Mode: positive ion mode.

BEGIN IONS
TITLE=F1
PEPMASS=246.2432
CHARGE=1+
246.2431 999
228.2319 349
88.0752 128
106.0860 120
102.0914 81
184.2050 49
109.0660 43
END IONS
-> The ion is C14H32NO2+. Observed at 4.5 min.
Fragment ions: m/z 246.2431 precursor; m/z 228.2319 C14H30NO+ (loss of H2O); m/z 184.2050 C12H26N+ (loss of C2H6O2)

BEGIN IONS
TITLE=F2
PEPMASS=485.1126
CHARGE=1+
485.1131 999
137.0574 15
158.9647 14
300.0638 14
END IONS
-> The ion is C23H21F3N2NaO3S+. This ion alone may not settle the call. Observed at 7.8 min.

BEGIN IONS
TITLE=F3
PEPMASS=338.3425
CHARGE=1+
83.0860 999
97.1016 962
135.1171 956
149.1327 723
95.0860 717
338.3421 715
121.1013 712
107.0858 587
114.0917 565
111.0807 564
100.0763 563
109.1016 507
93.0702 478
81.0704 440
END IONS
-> The ion is C22H44NO+. Observed at 9.2 min.
Fragment ions: m/z 338.3421 precursor; m/z 149.1327 C11H17+; m/z 135.1171 C10H15+; m/z 121.1013 C9H13+; m/z 114.0917 C6H12NO+; m/z 111.0807 C7H11O+; m/z 109.1016 C8H13+; m/z 107.0858 C8H11+; m/z 100.0763 C5H10NO+; m/z 97.1016 C7H13+; m/z 95.0860 C7H11+; m/z 93.0702 C7H9+; m/z 83.0860 C6H11+; m/z 81.0704 C6H9+

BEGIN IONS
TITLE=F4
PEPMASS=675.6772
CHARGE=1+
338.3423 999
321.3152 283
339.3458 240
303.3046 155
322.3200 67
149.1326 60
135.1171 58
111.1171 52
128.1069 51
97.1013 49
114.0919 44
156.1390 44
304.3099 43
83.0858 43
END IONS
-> The ion is C44H87N2O2+. Observed at 9.2 min.
Fragment ions: m/z 338.3423 C22H44NO+; m/z 321.3152 C22H41O+; m/z 303.3046 C22H39+; m/z 149.1326 C11H17+; m/z 135.1171 C10H15+; m/z 128.1069 C7H14NO+; m/z 114.0919 C6H12NO+; m/z 111.1171 C8H15+; m/z 97.1013 C7H13+; m/z 83.0858 C6H11+

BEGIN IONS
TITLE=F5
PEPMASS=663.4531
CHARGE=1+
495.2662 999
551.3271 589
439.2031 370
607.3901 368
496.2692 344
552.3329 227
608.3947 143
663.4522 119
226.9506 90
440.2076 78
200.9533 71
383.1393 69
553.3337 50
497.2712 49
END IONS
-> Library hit: Tris(2,4-di-tert-butylphenyl)phosphate; C42H63O4P; [M+H]+; c1cc(OP(=O)(Oc2ccc(C(C)(C)C)cc2C(C)(C)C)Oc2ccc(C(C)(C)C)cc2C(C)(C)C)c(C(C)(C)C)cc1C(C)(C)C. Observed at 11.3 min.
Fragment ions: m/z 663.4522 precursor; m/z 607.3901 C38H56O4P+ (loss of C4H8); m/z 551.3271 C34H48O4P+; m/z 495.2662 C30H40O4P+; m/z 439.2031 C26H32O4P+; m/z 383.1393 C22H24O4P+

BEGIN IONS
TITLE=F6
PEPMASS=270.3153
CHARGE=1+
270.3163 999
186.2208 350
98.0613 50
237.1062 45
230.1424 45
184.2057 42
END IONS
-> The ion is C18H40N+. Likely class: Organonitrogen compounds. Observed at 11.5 min.
Fragment ions: m/z 270.3163 precursor; m/z 186.2208 C12H28N+ (loss of C6H12); m/z 184.2057 C12H26N+ (loss of C6H14)

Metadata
Mass spectrometer: maXis
Method: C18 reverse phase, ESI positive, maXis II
Run type: blank
Study: Isotopically Labeled Bile Acid Gavage Experiment
Tags: bile acids, stable isotope labeling
